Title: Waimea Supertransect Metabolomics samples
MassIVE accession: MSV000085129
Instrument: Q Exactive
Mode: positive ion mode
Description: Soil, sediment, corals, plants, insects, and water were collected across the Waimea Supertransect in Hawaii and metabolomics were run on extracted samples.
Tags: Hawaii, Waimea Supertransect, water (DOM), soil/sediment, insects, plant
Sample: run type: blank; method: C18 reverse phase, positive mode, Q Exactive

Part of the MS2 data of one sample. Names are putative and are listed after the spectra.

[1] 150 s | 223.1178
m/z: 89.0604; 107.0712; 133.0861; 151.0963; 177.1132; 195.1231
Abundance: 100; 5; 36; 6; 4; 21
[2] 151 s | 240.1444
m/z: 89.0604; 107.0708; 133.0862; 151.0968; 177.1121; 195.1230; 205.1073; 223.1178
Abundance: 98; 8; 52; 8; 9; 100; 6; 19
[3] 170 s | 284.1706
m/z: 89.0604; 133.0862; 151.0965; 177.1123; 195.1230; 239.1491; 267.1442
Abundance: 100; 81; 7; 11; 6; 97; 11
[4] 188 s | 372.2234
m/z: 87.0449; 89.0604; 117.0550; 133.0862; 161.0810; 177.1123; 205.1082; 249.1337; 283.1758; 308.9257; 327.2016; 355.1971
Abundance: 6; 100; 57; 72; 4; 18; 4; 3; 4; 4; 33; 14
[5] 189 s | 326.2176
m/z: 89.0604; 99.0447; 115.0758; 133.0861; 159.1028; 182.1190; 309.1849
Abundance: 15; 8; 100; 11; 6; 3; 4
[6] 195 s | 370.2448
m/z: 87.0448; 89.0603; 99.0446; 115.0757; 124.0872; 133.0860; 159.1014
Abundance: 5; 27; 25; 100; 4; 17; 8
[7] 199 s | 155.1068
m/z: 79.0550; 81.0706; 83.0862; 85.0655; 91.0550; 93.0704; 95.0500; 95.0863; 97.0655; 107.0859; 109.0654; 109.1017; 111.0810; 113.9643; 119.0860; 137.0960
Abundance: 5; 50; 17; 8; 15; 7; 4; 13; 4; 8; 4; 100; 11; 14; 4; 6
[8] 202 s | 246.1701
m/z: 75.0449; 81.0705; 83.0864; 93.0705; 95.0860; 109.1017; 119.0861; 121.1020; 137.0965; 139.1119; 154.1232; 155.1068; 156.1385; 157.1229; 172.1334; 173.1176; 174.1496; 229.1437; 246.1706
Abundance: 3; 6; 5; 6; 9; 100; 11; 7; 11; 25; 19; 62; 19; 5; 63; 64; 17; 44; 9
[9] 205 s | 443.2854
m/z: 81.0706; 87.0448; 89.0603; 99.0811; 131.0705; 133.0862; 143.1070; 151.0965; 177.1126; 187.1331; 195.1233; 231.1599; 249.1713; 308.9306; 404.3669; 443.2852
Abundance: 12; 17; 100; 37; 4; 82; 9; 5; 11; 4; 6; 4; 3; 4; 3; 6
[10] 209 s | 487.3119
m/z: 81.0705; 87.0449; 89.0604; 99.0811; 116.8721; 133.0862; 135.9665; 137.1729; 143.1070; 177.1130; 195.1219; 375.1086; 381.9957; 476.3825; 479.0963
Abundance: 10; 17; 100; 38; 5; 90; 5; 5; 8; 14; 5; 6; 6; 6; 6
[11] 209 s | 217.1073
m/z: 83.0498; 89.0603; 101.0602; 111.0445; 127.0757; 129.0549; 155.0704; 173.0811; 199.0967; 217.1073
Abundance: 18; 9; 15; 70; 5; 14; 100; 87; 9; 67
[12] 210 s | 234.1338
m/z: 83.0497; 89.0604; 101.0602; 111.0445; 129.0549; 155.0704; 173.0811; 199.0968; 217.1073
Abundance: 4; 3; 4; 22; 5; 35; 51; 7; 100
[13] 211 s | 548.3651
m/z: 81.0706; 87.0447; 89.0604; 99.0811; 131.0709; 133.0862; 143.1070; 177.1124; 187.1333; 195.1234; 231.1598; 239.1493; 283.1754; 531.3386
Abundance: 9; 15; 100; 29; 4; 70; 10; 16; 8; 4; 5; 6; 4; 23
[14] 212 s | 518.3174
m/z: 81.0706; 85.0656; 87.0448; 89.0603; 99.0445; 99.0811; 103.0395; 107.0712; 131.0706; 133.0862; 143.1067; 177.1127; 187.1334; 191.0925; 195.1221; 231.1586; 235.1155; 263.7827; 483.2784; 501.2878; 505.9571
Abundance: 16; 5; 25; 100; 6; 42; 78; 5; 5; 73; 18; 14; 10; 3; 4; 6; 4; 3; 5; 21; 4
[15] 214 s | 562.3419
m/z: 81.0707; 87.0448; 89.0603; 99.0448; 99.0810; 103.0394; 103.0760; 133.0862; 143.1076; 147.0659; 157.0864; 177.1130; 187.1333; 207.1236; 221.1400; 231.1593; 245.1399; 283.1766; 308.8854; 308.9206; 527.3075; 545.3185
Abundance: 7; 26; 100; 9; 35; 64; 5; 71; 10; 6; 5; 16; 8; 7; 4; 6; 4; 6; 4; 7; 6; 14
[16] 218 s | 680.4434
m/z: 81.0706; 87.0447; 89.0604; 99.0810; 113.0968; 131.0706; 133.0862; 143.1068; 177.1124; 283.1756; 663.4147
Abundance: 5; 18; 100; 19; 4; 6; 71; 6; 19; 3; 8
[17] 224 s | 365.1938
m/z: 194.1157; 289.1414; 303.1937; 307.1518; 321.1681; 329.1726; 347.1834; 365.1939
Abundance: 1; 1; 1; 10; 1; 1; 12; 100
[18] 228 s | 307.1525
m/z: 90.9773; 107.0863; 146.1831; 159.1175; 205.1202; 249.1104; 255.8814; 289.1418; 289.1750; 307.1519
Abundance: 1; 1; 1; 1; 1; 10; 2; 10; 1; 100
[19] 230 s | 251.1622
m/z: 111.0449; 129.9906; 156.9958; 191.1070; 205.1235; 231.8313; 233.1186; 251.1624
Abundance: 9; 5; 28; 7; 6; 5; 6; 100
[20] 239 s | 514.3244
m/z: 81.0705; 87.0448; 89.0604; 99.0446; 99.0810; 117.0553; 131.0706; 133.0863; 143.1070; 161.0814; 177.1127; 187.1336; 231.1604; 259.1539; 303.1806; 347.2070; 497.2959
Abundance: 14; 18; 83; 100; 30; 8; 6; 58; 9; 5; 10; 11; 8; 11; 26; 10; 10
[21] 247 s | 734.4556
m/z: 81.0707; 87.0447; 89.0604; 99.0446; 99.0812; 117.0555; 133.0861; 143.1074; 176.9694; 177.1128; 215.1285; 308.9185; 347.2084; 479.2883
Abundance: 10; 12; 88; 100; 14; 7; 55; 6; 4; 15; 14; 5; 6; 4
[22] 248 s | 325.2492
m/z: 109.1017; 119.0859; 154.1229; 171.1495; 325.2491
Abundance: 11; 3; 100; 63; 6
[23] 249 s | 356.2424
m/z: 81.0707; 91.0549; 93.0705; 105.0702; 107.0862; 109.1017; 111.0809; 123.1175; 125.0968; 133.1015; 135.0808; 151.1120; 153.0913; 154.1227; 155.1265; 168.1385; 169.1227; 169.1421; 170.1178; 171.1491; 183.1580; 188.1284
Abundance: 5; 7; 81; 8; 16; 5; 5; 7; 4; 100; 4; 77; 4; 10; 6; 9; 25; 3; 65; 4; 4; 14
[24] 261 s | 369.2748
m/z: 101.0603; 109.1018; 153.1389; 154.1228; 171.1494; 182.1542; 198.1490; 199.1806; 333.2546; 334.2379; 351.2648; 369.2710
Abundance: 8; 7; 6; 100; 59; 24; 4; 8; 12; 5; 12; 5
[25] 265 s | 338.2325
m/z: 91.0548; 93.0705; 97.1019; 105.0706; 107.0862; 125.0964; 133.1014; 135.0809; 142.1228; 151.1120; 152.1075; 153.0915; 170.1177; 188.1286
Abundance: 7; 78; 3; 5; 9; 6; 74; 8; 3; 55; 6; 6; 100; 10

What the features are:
1 (223.1178): The ion is C9H19O6+. May be an in-source fragment of 2.
2 (240.1444): The ion is C9H22NO6+. Class: Carboxylic acids and derivatives.
3 (284.1706): The ion is C11H26NO7+.
4 (372.2234): Ion C15H34NO9+, likely [M+NH4]+ of C15H30O9; structure open. Class: Carboxylic acids and derivatives. Estimated probability 0.94.
Chance of each structure for C15H30O9 [M+NH4]+: O=C(O)CCOCCOCCOCCOCCOCCOCCO (0.43); COC(=O)COCCOCCOCCOCCOCCOCCO (0.09); not listed (0.48)
5 (326.2176): Ion C14H32NO7+, likely [M+NH4]+ of C14H28O7; structure open. Estimated probability 0.98.
Chance of each structure for C14H28O7 [M+NH4]+: CC(=O)CCOCCOCCOCCOCCOCCO (0.41); C=COCCOCCOCCOCCOCCOCCO (0.26); CCCC(=O)OCCOCCOCCOCCOCCO (0.03); not listed (0.30)
6 (370.2448): Ion C16H36NO8+, likely [M+NH4]+ of C16H32O8; structure open.
7 (155.1068): The ion is C9H15O2+. Estimated probability 1.00. Possibly an in-source product of 8.
8 (246.1701): The ion is C12H24NO4+.
9 (443.2854): The ion is C20H43O10+. Class: Organooxygen compounds.
10 (487.3119): Ion C22H47O11+, likely [M+H]+ of C22H46O11; structure open. Class: Organooxygen compounds. Estimated probability 0.96.
11 (217.1073): The ion is C10H17O5+. Estimated probability 0.99.
12 (234.1338): The ion is C10H20NO5+. Estimated probability 1.00.
13 (548.3651): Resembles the [M+NH4]+ spectrum of undecaethylene glycol (OCCOCCOCCOCCOCCOCCOCCOCCOCCOCCOCCO, m/z 520.3328); the precursor differs by +C2H4. 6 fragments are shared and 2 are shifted. Formula C24H50O12, [M+NH4]+. Treat the relationship as a lead only.
14 (518.3174): Ion C22H48NO12+, likely [M+NH4]+ of C22H44O12; structure open. Estimated probability 1.00.
15 (562.3419): The ion is C24H52NO13+.
16 (680.4434): Ion C30H66NO15+, likely [M+NH4]+ of C30H62O15; structure open. Class: Organooxygen compounds.
Chance of each structure for C30H62O15 [M+NH4]+: CCOCCOCCOCCOCCOCCOCCOCCOCCOCCOCCOCCOCCOCCOCCO (0.43); OCCOCCOCCOCCOCCOCCOCCCCOCCOCCOCCOCCOCCOCCOCCO (0.17); not listed (0.40)
17 (365.1938): Ion C18H30NaO6+, likely [M+Na]+ of C18H30O6; structure open. Estimated probability 0.98.
Chance of each structure for C18H30O6 [M+Na]+: 2,3-Dinor-TXB2 (LMFA03030003), CCCCCC(O)C=CC1OC(O)CC(O)C1CC=CCC(=O)O (0.06); 2,3-Dinor-6-keto-prostaglandin F1 a, CCCCCC(O)C=CC1C(O)CC(O)C1CC(=O)CCC(=O)O (0.05); not listed (0.89)
18 (307.1525): The ion is C15H24NaO5+. Estimated probability 0.91.
19 (251.1622): Unassigned.
20 (514.3244): Ion C23H48NO11+, likely [M+NH4]+ of C23H44O11; structure open. Estimated probability 0.96.
21 (734.4556): Ion C33H68NO16+, likely [M+NH4]+ of C33H64O16; structure open.
22 (325.2492): Ion C18H33N2O3+, likely [M+H]+ of C18H32N2O3; structure open. Estimated probability 0.84.
23 (356.2424): The ion is C19H34NO5+. Estimated probability 0.99.
24 (369.2748): Ion C20H37N2O4+, likely [M+H]+ of C20H36N2O4; structure open. Estimated probability 0.90.
Chance of each structure for C20H36N2O4 [M+H]+: NCC1(CC(=O)OCCOC(=O)CC2(CN)CCCCC2)CCCCC1 (0.22); NC(=O)CC1(CNC(=O)CCCCCCCCCC(=O)O)CCCCC1 (in silico) (0.04); not listed (0.74)
25 (338.2325): The ion is C19H32NO4+. Estimated probability 0.99.
